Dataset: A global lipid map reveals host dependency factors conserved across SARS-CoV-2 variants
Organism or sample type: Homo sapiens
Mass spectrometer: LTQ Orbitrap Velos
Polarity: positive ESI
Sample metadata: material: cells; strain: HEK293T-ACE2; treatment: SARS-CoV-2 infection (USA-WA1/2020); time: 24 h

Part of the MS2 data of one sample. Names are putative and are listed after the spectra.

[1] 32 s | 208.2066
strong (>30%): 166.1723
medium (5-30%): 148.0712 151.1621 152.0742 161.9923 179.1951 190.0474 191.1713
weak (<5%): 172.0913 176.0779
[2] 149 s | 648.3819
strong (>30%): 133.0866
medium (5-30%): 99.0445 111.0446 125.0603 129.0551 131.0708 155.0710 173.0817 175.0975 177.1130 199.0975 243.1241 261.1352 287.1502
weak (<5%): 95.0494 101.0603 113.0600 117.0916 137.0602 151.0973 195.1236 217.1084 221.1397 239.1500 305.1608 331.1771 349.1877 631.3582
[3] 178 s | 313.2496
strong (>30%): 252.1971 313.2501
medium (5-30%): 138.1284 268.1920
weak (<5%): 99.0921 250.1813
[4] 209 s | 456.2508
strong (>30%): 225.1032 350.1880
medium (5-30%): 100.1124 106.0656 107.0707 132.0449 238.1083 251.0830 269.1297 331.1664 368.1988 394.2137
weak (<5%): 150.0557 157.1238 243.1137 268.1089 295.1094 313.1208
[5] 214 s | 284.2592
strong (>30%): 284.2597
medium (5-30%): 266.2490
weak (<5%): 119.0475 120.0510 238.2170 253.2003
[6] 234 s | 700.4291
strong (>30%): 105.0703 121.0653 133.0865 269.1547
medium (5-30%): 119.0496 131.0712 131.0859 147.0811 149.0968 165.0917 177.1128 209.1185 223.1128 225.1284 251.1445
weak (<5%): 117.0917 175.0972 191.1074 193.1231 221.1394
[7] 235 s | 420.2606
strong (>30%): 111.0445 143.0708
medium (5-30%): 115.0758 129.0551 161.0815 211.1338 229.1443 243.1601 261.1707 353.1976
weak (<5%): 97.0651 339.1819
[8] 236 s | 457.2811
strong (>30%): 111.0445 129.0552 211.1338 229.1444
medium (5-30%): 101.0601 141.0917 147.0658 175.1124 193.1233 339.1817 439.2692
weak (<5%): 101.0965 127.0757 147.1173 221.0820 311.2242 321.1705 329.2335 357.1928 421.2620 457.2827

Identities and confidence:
1 (208.2066): Composition C14H26N+; not identified further.
2 (648.3819): C28H58NO15+; most likely C28H54O15 as [M+NH4]+. No structure assigned.
Peak assignments: 99.0445 C5H7O2+; 111.0446 C6H7O2+; 125.0603 C7H9O2+; 129.0551 C6H9O3+; 131.0708 C6H11O3+; 133.0866 C6H13O3+; 137.0602 C8H9O2+; 151.0973 C6H15O4+; 155.0710 C8H11O3+; 173.0817 C8H13O4+; 175.0975 C8H15O4+; 177.1130 C8H17O4+; 195.1236 C8H19O5+; 199.0975 C10H15O4+; 243.1241 C12H19O5+; 261.1352 C12H21O6+; 287.1502 C14H23O6+; 305.1608 C14H25O7+
3 (313.2496): Ion C17H33N2O3+; neutral C17H32N2O3, RDBE 3; structure open.
Peak assignments: 138.1284 C9H16N+; 252.1971 C15H26NO2+ loss of C2H7NO; 268.1920 C15H26NO3+ loss of C2H7N; 313.2501 C17H33N2O3+ precursor
4 (456.2508): C25H34N3O5+; most likely C25H33N3O5 as [M+H]+. No structure assigned.
Peak assignments: 100.1124 C6H14N+; 106.0656 C7H8N+; 107.0707 C4H11O3+; 132.0449 C8H6NO+; 150.0557 C8H8NO2+; 225.1032 C14H13N2O+; 238.1083 C12H16NO4+; 251.0830 C15H11N2O2+; 268.1089 C15H14N3O2+; 269.1297 C16H17N2O2+; 331.1664 C18H23N2O4+; 350.1880 C21H24N3O2+; 368.1988 C21H26N3O3+ loss of C4H8O2; 394.2137 C23H28N3O3+ loss of C2H6O2
Chance of each structure for C25H33N3O5 [M+H]+: O=C(Nc1ccc(Cc2ccc(NC(=O)OCCOCCO)cc2)cc1)NC1CCCCC1 (in silico): 0.13; other: 0.87
5 (284.2592): Composition C17H34NO2+; not identified further.
Peak assignments: 238.2170 C15H28NO+ loss of C2H6O; 266.2490 C17H32NO+ loss of H2O; 284.2597 C17H34NO2+ precursor
6 (700.4291): C36H62NO12+; most likely C36H58O12 as [M+NH4]+. No structure assigned.
Peak assignments: 105.0703 C8H9+; 119.0496 C8H7O+; 121.0653 C8H9O+; 131.0712 C6H11O3+; 131.0859 C10H11+; 133.0865 C6H13O3+; 147.0811 C10H11O+; 149.0968 C10H13O+; 165.0917 C10H13O2+; 177.1128 C8H17O4+; 193.1231 C12H17O2+; 209.1185 C12H17O3+; 223.1128 C16H15O+; 225.1284 C16H17O+; 251.1445 C18H19O+; 269.1547 C18H21O2+
7 (420.2606): C20H38NO8+; most likely C20H34O8 as [M+NH4]+. No structure assigned.
Peak assignments: 111.0445 C6H7O2+; 115.0758 C6H11O2+; 129.0551 C6H9O3+; 143.0708 C7H11O3+; 161.0815 C7H13O4+; 211.1338 C12H19O3+; 229.1443 C12H21O4+; 243.1601 C13H23O4+; 261.1707 C13H25O5+; 353.1976 C19H29O6+ loss of CH9NO2
Chance of each structure for C20H34O8 [M+NH4]+: COC(=O)CCCCC(=O)OCCCCCCOC(=O)CCCCC(=O)OC (in silico): 0.17; other: 0.83
8 (457.2811): Ion formula probably C24H41O8+.
Peak assignments: 101.0601 C5H9O2+; 111.0445 C6H7O2+; 129.0552 C6H9O3+; 141.0917 C8H13O2+; 147.0658 C6H11O4+; 147.1173 C11H15+; 175.1124 C12H15O+; 193.1233 C12H17O2+; 211.1338 C12H19O3+; 229.1444 C12H21O4+; 329.2335 C18H33O5+; 339.1817 C18H27O6+; 439.2692 C24H39O7+ loss of H2O; 457.2827 C24H41O8+ precursor
